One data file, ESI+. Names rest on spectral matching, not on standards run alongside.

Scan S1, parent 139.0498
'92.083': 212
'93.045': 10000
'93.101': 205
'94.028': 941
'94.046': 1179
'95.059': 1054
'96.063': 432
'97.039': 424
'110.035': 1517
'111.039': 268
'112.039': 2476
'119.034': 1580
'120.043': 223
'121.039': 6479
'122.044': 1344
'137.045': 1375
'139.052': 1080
Composition C6H7N2O2+; not identified further. Likely class: Azoles. May be an in-source fragment. (p = 1.00). tR 0.3 min.
Peak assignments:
- 93.045: C5H5N2+ (CH2O2 lost)
- 94.028: C5H4NO+ (CH3NO lost)
- 95.059: C5H7N2+ (CO2 lost)
- 97.039: C4H5N2O+ (C2H2O lost)
- 112.039: C5H6NO2+ (HCN lost)
- 121.039: C6H5N2O+ (H2O lost)

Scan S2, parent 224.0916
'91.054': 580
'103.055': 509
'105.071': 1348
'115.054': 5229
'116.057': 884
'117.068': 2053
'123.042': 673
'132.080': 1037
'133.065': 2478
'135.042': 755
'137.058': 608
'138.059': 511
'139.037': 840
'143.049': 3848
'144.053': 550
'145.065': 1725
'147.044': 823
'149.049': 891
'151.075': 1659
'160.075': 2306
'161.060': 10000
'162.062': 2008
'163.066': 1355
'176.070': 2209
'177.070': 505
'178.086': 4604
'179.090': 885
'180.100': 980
Likely formula C11H13NO4 ([M+H]+, ion C11H14NO4+). (p = 0.98). tR 0.3 min.
Peak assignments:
- 91.054: C7H7+
- 105.071: C8H9+
- 115.054: C9H7+
- 132.080: C9H10N+ (C2H4O4 lost)
- 133.065: C9H9O+ (C2H5NO3 lost)
- 143.049: C10H7O+ (CH7NO3 lost)
- 145.065: C10H9O+ (CH5NO3 lost)
- 147.044: C9H7O2+ (C2H7NO2 lost)
- 151.075: C9H11O2+ (C2H3NO2 lost)
- 160.075: C10H10NO+ (CH2O2 + H2O lost)
- 161.060: C10H9O2+ (CH5NO2 lost)
- 176.070: C10H10NO2+ (CH4O2 lost)
- 178.086: C10H12NO2+ (CH2O2 lost)
Ranked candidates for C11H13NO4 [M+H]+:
- CC1(C(=O)O)NCCc2cc(O)c(O)cc21, p=0.33
- CC1NC(C(=O)O)Cc2cc(O)c(O)cc21, p=0.17
- something else, p=0.50

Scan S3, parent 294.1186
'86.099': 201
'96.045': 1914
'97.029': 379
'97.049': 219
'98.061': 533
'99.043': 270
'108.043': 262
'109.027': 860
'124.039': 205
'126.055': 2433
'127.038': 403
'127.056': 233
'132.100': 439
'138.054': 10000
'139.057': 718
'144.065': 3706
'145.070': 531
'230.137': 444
N-Acetylmuramic Acid, C11H19NO8, [M+H]+, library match (level 2). SMILES CC(O)=NC1C(O)OC(CO)C(O)C1OC(C)C(=O)O. (Organic oxygen compounds / Organooxygen compounds). tR 0.4 min.
Peak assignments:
- 96.045: C5H6NO+
- 99.043: C5H7O2+
- 109.027: C6H5O2+
- 124.039: C6H6NO2+
- 126.055: C6H8NO2+
- 127.038: C6H7O3+
- 138.054: C7H8NO2+
- 144.065: C6H10NO3+

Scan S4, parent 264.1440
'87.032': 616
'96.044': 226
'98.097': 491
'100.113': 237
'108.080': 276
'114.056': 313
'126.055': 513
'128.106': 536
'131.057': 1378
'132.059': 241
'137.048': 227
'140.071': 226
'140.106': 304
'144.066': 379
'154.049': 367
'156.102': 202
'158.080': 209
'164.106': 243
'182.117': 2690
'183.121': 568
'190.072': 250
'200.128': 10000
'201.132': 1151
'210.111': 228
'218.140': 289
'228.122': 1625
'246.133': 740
Likely formula C11H21NO6 ([M+H]+, ion C11H22NO6+). Likely class: Carboxylic acids and derivatives. (p = 0.97). tR 0.4 min.
Peak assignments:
- 98.097: C6H12N+
- 126.055: C6H8NO2+
- 128.106: C7H14NO+
- 182.117: C10H16NO2+ (CH6O4 lost)
- 200.128: C10H18NO3+ (CH2O2 + H2O lost)
- 228.122: C11H18NO4+ (2 H2O lost)
- 246.133: C11H20NO5+ (H2O lost)
Ranked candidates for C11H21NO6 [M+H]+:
- CC(C)CC(NCC(=O)C(O)C(O)CO)C(=O)O, p=0.19
- CC(C)CC(NCC1(O)OCC(O)C1O)C(=O)O (in silico), p=0.16
- something else, p=0.65

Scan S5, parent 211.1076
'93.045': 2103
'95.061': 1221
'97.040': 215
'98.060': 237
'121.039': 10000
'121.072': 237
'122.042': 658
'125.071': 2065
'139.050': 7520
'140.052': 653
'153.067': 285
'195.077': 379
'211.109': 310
Likely formula C10H14N2O3 ([M+H]+, ion C10H15N2O3+). (p = 0.99). tR 0.4 min.
Peak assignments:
- 93.045: C5H5N2+
- 95.061: C5H7N2+
- 121.039: C6H5N2O+ (C4H10O2 lost)
- 125.071: C6H9N2O+ (C4H6O2 lost)
- 139.050: C6H7N2O2+ (C4H8O lost)
- 211.109: C10H15N2O3+ precursor
Ranked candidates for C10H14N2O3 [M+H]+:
- COCCCOC(=O)C=Cc1cnc[nH]1 (in silico), p=0.12
- CC(O)C(C)OC(=O)C=Cc1cnc[nH]1 (in silico), p=0.03
- something else, p=0.85

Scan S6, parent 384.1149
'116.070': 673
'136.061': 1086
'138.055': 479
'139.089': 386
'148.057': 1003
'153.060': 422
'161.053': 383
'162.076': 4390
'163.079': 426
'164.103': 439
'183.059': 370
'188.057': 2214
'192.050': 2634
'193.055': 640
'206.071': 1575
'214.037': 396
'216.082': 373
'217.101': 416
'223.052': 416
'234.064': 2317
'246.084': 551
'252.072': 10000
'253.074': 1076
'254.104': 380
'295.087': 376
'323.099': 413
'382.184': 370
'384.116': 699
C14H17N5O8, [M+H]+: S-N6-succinyladenosine or an isomer (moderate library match). OC1C(O)C(CO)OC1n1cnc2c(NC(CC(=O)O)C(=O)O)ncnc21. Belongs to Nucleosides, nucleotides, and analogues > Purine nucleosides. tR 0.6 min.
Peak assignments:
- 188.057: C10H8N2O2+•
- 192.050: C6H10NO6+
- 206.071: C13H8N3+
- 252.072: C9H10N5O4+
- 384.116: C14H18N5O8+ precursor

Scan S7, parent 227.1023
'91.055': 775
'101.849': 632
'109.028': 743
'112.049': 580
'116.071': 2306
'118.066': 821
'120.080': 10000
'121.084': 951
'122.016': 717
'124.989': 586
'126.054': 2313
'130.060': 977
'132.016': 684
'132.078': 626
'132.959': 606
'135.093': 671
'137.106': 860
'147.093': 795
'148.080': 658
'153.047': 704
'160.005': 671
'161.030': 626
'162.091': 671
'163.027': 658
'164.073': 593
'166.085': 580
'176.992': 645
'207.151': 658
Composition C10H15N2O4+; not identified further. (p = 0.97). tR 0.7 min.
Peak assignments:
- 109.028: C6H5O2+
- 116.071: C5H10NO2+
- 118.066: C8H8N+
- 120.080: C8H10N+
- 137.106: C8H13N2+ (C2H2O4 lost)
Ranked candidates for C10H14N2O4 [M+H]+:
- Porphobilinogen, NCc1[nH]cc(CCC(=O)O)c1CC(=O)O, p=0.11
- something else, p=0.89

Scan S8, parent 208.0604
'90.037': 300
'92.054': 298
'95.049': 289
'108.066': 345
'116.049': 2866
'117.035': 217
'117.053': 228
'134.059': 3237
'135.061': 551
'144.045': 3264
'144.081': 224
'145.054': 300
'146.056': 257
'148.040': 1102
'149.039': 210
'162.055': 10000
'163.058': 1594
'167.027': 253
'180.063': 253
Composition C10H10NO4+; not identified further. Another ion of the same compound would help confirm this. (p = 0.98). tR 1.4 min.
Peak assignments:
- 116.049: C8H6N+ (C2H4O4 lost)
- 134.059: C8H8NO+ (C2H2O3 lost)
- 144.045: C9H6NO+ (CH2O2 + H2O lost)
- 148.040: C8H6NO2+ (C2H4O2 lost)
- 162.055: C9H8NO2+ (CH2O2 lost)

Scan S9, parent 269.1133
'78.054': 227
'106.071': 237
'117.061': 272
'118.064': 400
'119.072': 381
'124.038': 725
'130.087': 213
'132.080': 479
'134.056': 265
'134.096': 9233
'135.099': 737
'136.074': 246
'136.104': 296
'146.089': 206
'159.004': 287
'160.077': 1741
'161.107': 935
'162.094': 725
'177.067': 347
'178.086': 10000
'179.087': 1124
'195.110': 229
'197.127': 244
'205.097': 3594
Likely formula C12H16N2O5 ([M+H]+, ion C12H17N2O5+). Likely class: Carboxylic acids and derivatives. (p = 0.91). tR 1.7 min.
Peak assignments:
- 118.064: C8H8N+
- 124.038: C6H6NO2+
- 132.080: C9H10N+
- 134.096: C9H12N+
- 161.107: C10H13N2+
- 178.086: C10H12NO2+ (C2H5NO3 lost)
- 205.097: C11H13N2O2+ (CH2O2 + H2O lost)
Ranked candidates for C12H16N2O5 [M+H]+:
- NC(CCCCn1c(C=O)ccc1C(=O)O)C(=O)O (in silico), p=0.19
- something else, p=0.81

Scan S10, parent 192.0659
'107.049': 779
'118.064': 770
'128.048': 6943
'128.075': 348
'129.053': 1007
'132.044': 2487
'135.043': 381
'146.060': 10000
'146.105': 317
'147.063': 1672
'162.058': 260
Neutral formula C10H9NO3 ([M+H]+); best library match (2-oxo-2,3-dihydro-1H-indol-3-yl)acetic acid, SMILES C(C(=O)O)C1C(O)=Nc2ccccc21. Belongs to Indoles and derivatives. tR 2.4 min.
Peak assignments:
- 118.064: C8H8N+ (C2H2O3 lost)
- 128.048: C9H6N+ (CH2O2 + H2O lost)
- 132.044: C8H6NO+ (piece *C1C(O)=Nc2ccccc21)
- 146.060: C9H8NO+ (CH2O2 lost)

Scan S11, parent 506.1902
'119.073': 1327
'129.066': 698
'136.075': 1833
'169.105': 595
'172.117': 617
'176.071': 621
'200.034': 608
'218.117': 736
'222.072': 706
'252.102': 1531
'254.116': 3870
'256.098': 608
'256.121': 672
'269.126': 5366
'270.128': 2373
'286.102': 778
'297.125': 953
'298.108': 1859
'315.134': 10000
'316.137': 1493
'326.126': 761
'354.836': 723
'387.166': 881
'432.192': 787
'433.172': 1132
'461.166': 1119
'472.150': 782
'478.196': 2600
Likely formula C27H27N3O7 ([M+H]+, ion C27H28N3O7+). Likely class: Carboxylic acids and derivatives. (p = 0.94). tR 2.7 min.
Peak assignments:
- 119.073: C8H9N+•
- 129.066: C5H9N2O2+
- 136.075: C8H10NO+
- 176.071: C10H10NO2+
- 200.034: C11H6NO3+
- 218.117: C13H16NO2+
- 222.072: C6H12N3O6+
- 252.102: C16H14NO2+
- 254.116: C16H16NO2+
- 269.126: C13H19NO5+•
- 286.102: C11H16N3O6+
- 298.108: C17H16NO4+
- 315.134: C17H19N2O4+
- 432.192: C25H26N3O4+ (C2H2O3 lost)
- 472.150: C26H22N3O6+ (CH6O lost)
- 478.196: C26H28N3O6+ (CO lost)
Ranked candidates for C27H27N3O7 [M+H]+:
- NC1Cc2ccc(O)c(c2)Oc2ccc(cc2)CC(C(=O)O)NC(=O)C(Cc2ccc(O)cc2)NC1=O (in silico), p=0.14
- NC1Cc2ccc(cc2)Oc2cc(ccc2O)CC(C(=O)O)N=C(O)C(Cc2ccc(O)cc2)N=C1O (in silico), p=0.03
- something else, p=0.83

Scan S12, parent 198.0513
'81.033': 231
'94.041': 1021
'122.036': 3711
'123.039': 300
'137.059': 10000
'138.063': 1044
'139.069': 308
Not annotated. tR 2.8 min.

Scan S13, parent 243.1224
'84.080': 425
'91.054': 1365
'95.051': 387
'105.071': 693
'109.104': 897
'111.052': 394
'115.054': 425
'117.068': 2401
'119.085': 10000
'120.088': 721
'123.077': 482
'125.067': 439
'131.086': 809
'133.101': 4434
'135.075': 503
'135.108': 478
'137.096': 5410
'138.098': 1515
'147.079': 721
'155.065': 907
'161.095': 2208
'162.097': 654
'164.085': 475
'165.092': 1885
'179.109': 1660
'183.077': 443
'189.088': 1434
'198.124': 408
Composition C12H19O5+; not identified further. Another ion of the same compound would help confirm this. (p = 0.98). tR 2.9 min.
Peak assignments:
- 91.054: C7H7+
- 115.054: C9H7+
- 119.085: C9H11+
- 133.101: C10H13+
- 137.096: C9H13O+
- 161.095: C11H13O+ (CH6O4 lost)
- 165.092: C10H13O2+ (C2H6O3 lost)

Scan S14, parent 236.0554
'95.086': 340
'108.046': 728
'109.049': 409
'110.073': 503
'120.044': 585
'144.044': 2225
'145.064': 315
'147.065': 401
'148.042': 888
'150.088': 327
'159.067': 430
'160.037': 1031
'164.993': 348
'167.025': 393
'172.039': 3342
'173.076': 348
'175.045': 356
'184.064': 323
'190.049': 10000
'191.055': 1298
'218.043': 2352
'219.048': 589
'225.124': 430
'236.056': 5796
Likely formula C11H9NO5 ([M+H]+, ion C11H10NO5+). (p = 0.92). tR 3.1 min.
Peak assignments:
- 120.044: C7H6NO+
- 144.044: C9H6NO+ (C2H4O4 lost)
- 172.039: C10H6NO2+ (CH2O2 + H2O lost)
- 190.049: C10H8NO3+ (CH2O2 lost)
- 218.043: C11H8NO4+ (H2O lost)
- 236.056: C11H10NO5+ precursor
Ranked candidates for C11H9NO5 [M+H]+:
- 3-(carboxymethyl)-5-hydroxy-1H-indole-2-carboxylic acid, O=C(O)Cc1c(C(=O)O)[nH]c2ccc(O)cc12, p=0.42
- 3-(carboxymethyl)-7-hydroxy-1H-indole-2-carboxylic acid, O=C(O)Cc1c(C(=O)O)[nH]c2c(O)cccc12, p=0.04
- something else, p=0.54

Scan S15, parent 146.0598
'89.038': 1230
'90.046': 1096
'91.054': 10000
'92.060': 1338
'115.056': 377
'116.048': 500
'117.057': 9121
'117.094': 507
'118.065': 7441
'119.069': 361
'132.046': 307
Composition C9H8NO+; not identified further. (p = 1.00). tR 3.1 min.
Peak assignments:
- 89.038: C7H5+ (C2H3NO lost)
- 90.046: C7H6+•
- 91.054: C7H7+ (C2HNO lost)
- 117.057: C8H7N+•
- 118.065: C8H8N+ (CO lost)

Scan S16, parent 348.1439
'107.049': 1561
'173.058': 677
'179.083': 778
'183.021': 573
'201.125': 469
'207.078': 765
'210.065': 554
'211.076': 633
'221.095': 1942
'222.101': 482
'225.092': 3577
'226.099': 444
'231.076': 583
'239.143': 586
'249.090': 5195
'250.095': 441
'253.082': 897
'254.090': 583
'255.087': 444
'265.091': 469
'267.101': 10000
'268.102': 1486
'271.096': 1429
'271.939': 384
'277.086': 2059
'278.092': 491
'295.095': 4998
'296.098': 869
Likely formula C18H18O6 ([M+NH4]+, ion C18H22NO6+). (p = 0.96). tR 3.7 min.
Peak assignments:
- 107.049: C7H7O+
- 239.143: C17H19O+
- 249.090: C17H13O2+ (CH9NO4 lost)
- 255.087: C12H15O6+ (C6H7N lost)
- 267.101: C17H15O3+ (CH7NO3 lost)
- 271.096: C16H15O4+ (C2H7NO2 lost)
- 277.086: C18H13O3+ (H9NO3 lost)
- 295.095: C18H15O4+ (2 H2O + NH3 lost)

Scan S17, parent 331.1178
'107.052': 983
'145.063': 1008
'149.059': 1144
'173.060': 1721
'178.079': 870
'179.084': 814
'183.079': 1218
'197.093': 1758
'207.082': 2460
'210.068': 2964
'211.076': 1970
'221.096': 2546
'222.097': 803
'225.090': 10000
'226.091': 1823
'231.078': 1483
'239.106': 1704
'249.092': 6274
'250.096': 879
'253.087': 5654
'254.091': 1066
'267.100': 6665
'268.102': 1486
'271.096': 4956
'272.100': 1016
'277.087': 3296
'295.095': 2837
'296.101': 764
Likely formula C18H18O6 ([M+H]+, ion C18H19O6+). (p = 0.97). tR 3.7 min.
Peak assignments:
- 149.059: C9H9O2+
- 173.060: C11H9O2+
- 183.079: C13H11O+
- 221.096: C16H13O+
- 225.090: C15H13O2+
- 239.106: C16H15O2+ (C2H4O4 lost)
- 249.092: C17H13O2+ (CH6O4 lost)
- 253.087: C16H13O3+ (C2H6O3 lost)
- 267.100: C17H15O3+ (CH2O2 + H2O lost)
- 271.096: C16H15O4+ (C2H4O2 lost)
- 295.095: C18H15O4+ (2 H2O lost)

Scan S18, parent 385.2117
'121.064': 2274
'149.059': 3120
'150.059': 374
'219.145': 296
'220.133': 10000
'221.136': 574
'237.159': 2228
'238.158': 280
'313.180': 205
Composition C22H29N2O4+; not identified further. (p = 0.99). tR 3.8 min.
Peak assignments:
- 121.064: C8H9O+
- 149.059: C9H9O2+
- 220.133: C13H18NO2+
- 237.159: C13H21N2O2+

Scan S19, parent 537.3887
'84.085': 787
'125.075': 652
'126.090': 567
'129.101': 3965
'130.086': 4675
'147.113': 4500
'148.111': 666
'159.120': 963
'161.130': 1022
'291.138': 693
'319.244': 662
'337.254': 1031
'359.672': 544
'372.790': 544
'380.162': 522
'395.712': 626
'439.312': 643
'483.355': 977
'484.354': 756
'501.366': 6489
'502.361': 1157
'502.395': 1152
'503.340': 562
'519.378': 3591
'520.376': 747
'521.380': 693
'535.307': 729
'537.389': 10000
Likely formula C30H52N2O6 ([M+H]+, ion C30H53N2O6+). Likely class: Steroids and steroid derivatives. (p = 0.91). tR 4.0 min.
Peak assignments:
- 126.090: C7H12NO+
- 129.101: C6H13N2O+
- 130.086: C6H12NO2+
- 147.113: C6H15N2O2+
- 291.138: C20H19O2+
- 483.355: C30H47N2O3+ (3 H2O lost)
- 501.366: C30H49N2O4+ (2 H2O lost)
- 519.378: C30H51N2O5+ (H2O lost)
- 537.389: C30H53N2O6+ precursor

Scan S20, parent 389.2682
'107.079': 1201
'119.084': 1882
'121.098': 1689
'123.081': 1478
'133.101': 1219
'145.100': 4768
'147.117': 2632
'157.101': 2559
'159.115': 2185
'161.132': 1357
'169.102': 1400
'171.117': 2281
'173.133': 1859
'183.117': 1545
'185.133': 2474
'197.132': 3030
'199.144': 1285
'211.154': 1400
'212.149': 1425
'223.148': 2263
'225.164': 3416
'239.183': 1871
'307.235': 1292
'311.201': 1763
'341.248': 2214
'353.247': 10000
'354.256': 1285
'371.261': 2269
Composition C24H37O4+; not identified further. Likely class: Steroids and steroid derivatives. (p = 1.00). tR 4.3 min.
Peak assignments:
- 133.101: C10H13+
- 147.117: C11H15+
- 157.101: C12H13+
- 161.132: C12H17+
- 171.117: C13H15+
- 173.133: C13H17+
- 183.117: C14H15+
- 185.133: C14H17+
- 197.132: C15H17+
- 225.164: C17H21+
- 311.201: C21H27O2+ (C3H10O2 lost)
- 341.248: C23H33O2+ (CH4O2 lost)
- 353.247: C24H33O2+ (2 H2O lost)
- 354.256: C24H34O2+•
Ranked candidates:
- 7-Ketodeoxycholic acid, CC(CCC(=O)O)C1CCC2C3C(=O)CC4CC(O)CCC4(C)C3CC(O)C12C as [M+H-H2O]+, p=0.07
- CC(CCC(=O)O)C1CCC2C3C(O)C(O)C4CC(O)CCC4(C)C3CC(O)C12C as [M+H-2H2O]+, p=0.05
- 3,12-Diketocholanic acid, CC(CCC(=O)O)C1CCC2C3CCC4CC(=O)CCC4(C)C3CC(=O)C12C as [M+H]+, p=0.03
- something else, p=0.85

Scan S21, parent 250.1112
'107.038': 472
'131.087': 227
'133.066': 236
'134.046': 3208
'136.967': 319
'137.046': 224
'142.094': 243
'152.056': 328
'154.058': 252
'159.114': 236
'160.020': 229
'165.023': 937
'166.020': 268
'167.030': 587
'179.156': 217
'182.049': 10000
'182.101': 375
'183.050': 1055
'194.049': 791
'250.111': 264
Likely formula C11H15N5S ([M+H]+, ion C11H16N5S+). Likely class: Imidazopyrimidines. (p = 0.96). tR 4.5 min.
Peak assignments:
- 134.046: C5H4N5+
- 165.023: C6H5N4S+ (C5H11N lost)
- 182.049: C6H8N5S+ (C5H8 lost)
- 194.049: C7H8N5S+ (C4H8 lost)
- 250.111: C11H16N5S+ precursor
Ranked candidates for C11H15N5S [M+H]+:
- N-(3-methylbut-2-enyl)-2-methylsulfanyl-7H-purin-6-amine, CSc1nc(NCC=C(C)C)c2[nH]cnc2n1, p=0.34
- something else, p=0.66

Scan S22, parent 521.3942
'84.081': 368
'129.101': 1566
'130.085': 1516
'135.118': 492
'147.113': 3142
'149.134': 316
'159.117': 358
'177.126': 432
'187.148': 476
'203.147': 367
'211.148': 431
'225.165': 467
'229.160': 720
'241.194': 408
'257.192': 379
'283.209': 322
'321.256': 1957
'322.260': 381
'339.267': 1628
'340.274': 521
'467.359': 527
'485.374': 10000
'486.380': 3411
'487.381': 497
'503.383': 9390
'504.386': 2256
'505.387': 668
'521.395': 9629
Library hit: Lys-DCA; C30H52N2O5; [M+H]+; C1CC2C(CC(O)C3(C)C(C(C)CCC(=O)NC(CCCCN)C(=O)O)CCC23)C2(C)CCC(O)CC12. Ambiguous: Lys-CDCA (CC(CCC(=O)NC(CCCCN)C(=O)O)C1CCC2C3C(O)CC4CC(O)CCC4(C)C3CCC12C) fits too. tR 4.7 min.
Peak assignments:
- 84.081: C5H10N+
- 129.101: C6H13N2O+
- 130.085: C6H12NO2+
- 147.113: C6H15N2O2+
- 159.117: C12H15+
- 177.126: C12H17O+
- 211.148: C16H19+
- 485.374: C30H49N2O3+ (2 H2O lost)
- 486.380: C30H50N2O3+•
- 503.383: C30H51N2O4+ (H2O lost)
- 521.395: C30H53N2O5+ precursor

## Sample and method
Species: Mus musculus
MS platform: impact
Sample metadata: extract: methanol-water (1:1); health: healthy; method: C18 RP-UHPLC, Bruker Maxis Impact, positive ESI; material: caecum tissue
Dataset: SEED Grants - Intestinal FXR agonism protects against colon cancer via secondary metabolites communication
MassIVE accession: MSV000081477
